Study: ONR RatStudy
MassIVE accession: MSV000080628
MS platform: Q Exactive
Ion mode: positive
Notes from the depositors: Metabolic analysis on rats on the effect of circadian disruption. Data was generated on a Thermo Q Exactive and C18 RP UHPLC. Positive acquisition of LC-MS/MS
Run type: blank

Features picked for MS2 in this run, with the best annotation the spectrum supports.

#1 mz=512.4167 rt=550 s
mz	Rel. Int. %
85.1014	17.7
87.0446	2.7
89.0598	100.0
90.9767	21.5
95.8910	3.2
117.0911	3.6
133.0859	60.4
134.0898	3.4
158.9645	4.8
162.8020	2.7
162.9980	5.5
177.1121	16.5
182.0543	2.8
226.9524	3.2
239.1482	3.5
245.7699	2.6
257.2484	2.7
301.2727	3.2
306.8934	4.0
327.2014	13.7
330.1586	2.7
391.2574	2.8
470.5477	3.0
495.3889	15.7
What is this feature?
C26H58NO8+; most likely C26H54O8 as [M+NH4]+. No structure assigned. Likely class: Organooxygen compounds.
Chance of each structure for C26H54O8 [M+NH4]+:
0.30 Dodecylheptaglycol, CCCCCCCCCCCCOCCOCCOCCOCCOCCOCCOCCO
0.70 not listed
Peaks:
495.3889 C26H55O8+ (loss of NH3)
327.2014 C14H31O8+
177.1121 C8H17O4+
133.0859 C6H13O3+
89.0598 C4H9O2+
85.1014 C6H13+

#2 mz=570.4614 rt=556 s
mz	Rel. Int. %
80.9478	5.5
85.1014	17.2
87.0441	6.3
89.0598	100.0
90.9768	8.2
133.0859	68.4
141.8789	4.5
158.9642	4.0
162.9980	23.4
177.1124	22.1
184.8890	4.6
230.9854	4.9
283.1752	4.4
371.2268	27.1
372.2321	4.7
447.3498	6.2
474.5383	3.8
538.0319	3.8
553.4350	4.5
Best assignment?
C29H64NO9+; most likely C29H60O9 as [M+NH4]+. No structure assigned. Likely class: Organooxygen compounds.
Chance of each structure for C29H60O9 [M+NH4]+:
0.26 CCCCCCCCCCCC(C)OCCOCCOCCOCCOCCOCCOCCOCCO
0.14 CCCCCCCCCCCCCOCCOCCOCCOCCOCCOCCOCCOCCO
0.04 CCCCCCCCCCC(CC)OCCOCCOCCOCCOCCOCCOCCOCCO (in silico)
0.03 CCCCCCC(CCCCCC)OCCOCCOCCOCCOCCOCCOCCOCCO (in silico)
0.53 not listed
Peaks:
371.2268 C16H35O9+
283.1752 C12H27O7+
177.1124 C8H17O4+
133.0859 C6H13O3+
89.0598 C4H9O2+
87.0441 C4H7O2+
85.1014 C6H13+

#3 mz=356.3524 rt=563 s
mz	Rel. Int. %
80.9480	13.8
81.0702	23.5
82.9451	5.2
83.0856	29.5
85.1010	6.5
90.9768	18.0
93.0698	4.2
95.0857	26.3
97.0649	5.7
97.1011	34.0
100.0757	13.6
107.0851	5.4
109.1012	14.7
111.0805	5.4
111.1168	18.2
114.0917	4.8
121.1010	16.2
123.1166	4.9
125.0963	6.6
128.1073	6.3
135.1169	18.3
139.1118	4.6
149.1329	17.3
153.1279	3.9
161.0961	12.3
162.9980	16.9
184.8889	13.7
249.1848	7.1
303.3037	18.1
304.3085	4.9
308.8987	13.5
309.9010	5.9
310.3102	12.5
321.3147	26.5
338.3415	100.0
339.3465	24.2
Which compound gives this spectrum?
C22H46NO2+; most likely C22H45NO2 as [M+H]+. No structure assigned. Likely class: Fatty Acyls.
Peaks:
338.3415 C22H44NO+ (loss of H2O)
321.3147 C22H41O+ (loss of H2O + NH3)
310.3102 C20H40NO+ (loss of C2H6O)
303.3037 C22H39+ (loss of 2 H2O + NH3)
149.1329 C11H17+
139.1118 C9H15O+
135.1169 C10H15+
128.1073 C7H14NO+
125.0963 C8H13O+
123.1166 C9H15+
121.1010 C9H13+
114.0917 C6H12NO+
111.1168 C8H15+
111.0805 C7H11O+
109.1012 C8H13+
107.0851 C8H11+
100.0757 C5H10NO+
97.1011 C7H13+
97.0649 C6H9O+
95.0857 C7H11+
93.0698 C7H9+
85.1010 C6H13+
83.0856 C6H11+
81.0702 C6H9+

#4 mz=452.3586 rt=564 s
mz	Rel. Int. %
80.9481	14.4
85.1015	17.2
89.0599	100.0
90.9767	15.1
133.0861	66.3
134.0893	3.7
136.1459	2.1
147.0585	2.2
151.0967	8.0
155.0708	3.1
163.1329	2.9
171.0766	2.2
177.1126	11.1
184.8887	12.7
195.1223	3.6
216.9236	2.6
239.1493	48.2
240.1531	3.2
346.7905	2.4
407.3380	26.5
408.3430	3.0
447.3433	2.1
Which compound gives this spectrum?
C23H50NO7+; most likely C23H46O7 as [M+NH4]+. No structure assigned. Likely class: Carboxylic acids and derivatives.
Chance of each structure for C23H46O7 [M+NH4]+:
0.08 C=CCCCCCCCCCOCCOCCOCCOCCOCCOCCO
0.08 CCCCCCCCCCCCOCCOCCOCCOCCOCCOC=O (in silico)
0.84 not listed
Peaks:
407.3380 C22H47O6+ (loss of CH3NO)
239.1493 C10H23O6+
177.1126 C8H17O4+
151.0967 C6H15O4+
133.0861 C6H13O3+
89.0599 C4H9O2+
85.1015 C6H13+

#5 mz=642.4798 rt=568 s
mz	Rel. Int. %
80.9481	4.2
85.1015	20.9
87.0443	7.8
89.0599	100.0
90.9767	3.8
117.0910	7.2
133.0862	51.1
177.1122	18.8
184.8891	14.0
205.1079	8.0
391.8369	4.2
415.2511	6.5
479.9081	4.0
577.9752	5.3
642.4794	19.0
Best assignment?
C32H68NO11+; most likely C32H64O11 as [M+NH4]+. No structure assigned. Likely class: Carboxylic acids and derivatives.
Peaks:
642.4794 C32H68NO11+ precursor
205.1079 C9H17O5+
177.1122 C8H17O4+
133.0862 C6H13O3+
117.0910 C6H13O2+
89.0599 C4H9O2+
87.0443 C4H7O2+
85.1015 C6H13+

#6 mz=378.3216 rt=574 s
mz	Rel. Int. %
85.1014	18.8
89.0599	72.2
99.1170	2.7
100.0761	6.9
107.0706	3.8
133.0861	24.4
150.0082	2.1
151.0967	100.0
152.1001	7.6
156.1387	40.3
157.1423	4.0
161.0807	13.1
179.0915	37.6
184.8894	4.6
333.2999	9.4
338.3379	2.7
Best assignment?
The ion is C20H44NO5+.
Peaks:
333.2999 C19H41O4+ (loss of CH3NO)
179.0915 C7H15O5+
161.0807 C7H13O4+
156.1387 C9H18NO+
151.0967 C6H15O4+
85.1014 C6H13+

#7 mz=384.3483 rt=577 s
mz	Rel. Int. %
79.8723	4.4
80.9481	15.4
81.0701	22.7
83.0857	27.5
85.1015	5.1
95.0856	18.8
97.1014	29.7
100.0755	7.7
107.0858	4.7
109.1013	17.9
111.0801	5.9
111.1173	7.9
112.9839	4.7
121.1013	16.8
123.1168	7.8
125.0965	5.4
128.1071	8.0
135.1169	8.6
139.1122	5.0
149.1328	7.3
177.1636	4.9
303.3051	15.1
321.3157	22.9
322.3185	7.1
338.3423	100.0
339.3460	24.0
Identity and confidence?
C23H46NO3+; most likely C23H45NO3 as [M+H]+. No structure assigned.
Chance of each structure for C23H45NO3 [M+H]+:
0.09 23-amino-23-oxotricosanoic acid, NC(=O)CCCCCCCCCCCCCCCCCCCCCC(=O)O
0.05 2-amino-8-oxotricosanoic acid, CCCCCCCCCCCCCCCC(=O)CCCCCC(N)C(=O)O
0.86 not listed
Peaks:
338.3423 C22H44NO+ (loss of CH2O2)
321.3157 C22H41O+ (loss of CH5NO2)
303.3051 C22H39+ (loss of CH7NO3)
177.1636 C13H21+
149.1328 C11H17+
139.1122 C9H15O+
135.1169 C10H15+
128.1071 C7H14NO+
125.0965 C8H13O+
123.1168 C9H15+
121.1013 C9H13+
111.1173 C8H15+
111.0801 C7H11O+
109.1013 C8H13+
107.0858 C8H11+
100.0755 C5H10NO+
97.1014 C7H13+
95.0856 C7H11+
85.1015 C6H13+
83.0857 C6H11+
81.0701 C6H9+

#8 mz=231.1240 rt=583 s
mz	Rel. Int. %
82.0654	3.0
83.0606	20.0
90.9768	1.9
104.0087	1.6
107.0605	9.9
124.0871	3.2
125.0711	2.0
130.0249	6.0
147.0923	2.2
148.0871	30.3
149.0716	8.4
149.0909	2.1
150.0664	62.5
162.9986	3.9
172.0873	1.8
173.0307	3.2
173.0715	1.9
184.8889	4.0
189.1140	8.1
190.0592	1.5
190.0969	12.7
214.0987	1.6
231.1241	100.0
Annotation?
Best ion formula, uncertain: C12H15N4O+.
Peaks:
231.1241 C12H15N4O+ precursor
190.0969 C10H12N3O+ (loss of C2H3N)
189.1140 C10H13N4+ (loss of C2H2O)
150.0664 C7H8N3O+ (loss of C5H7N)
149.0716 C8H9N2O+ (loss of C4H6N2)
148.0871 C8H10N3+ (loss of C4H5NO)
124.0871 C6H10N3+
107.0605 C6H7N2+
83.0606 C4H7N2+
82.0654 C5H8N+

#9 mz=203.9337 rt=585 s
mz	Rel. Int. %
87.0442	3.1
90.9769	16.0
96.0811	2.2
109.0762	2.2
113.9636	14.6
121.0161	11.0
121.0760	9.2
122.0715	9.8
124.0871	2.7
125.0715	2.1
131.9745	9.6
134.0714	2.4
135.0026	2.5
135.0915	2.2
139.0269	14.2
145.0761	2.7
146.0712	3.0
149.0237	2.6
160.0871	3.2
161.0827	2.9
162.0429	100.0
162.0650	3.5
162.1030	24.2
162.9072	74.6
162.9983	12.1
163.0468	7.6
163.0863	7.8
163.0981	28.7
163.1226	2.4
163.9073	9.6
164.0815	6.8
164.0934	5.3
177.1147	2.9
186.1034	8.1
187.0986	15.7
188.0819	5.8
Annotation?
Not annotated.

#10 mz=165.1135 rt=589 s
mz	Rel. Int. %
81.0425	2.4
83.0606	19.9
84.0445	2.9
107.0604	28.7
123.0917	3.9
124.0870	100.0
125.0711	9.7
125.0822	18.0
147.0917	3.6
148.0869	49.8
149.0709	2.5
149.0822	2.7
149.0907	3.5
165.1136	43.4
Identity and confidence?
The ion is C8H13N4+.
Peaks:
165.1136 C8H13N4+ precursor
148.0869 C8H10N3+ (loss of NH3)
125.0822 C5H9N4+ (loss of C3H4)
124.0870 C6H10N3+ (loss of C2H3N)
107.0604 C6H7N2+ (loss of C2H6N2)
83.0606 C4H7N2+ (loss of C4H6N2)
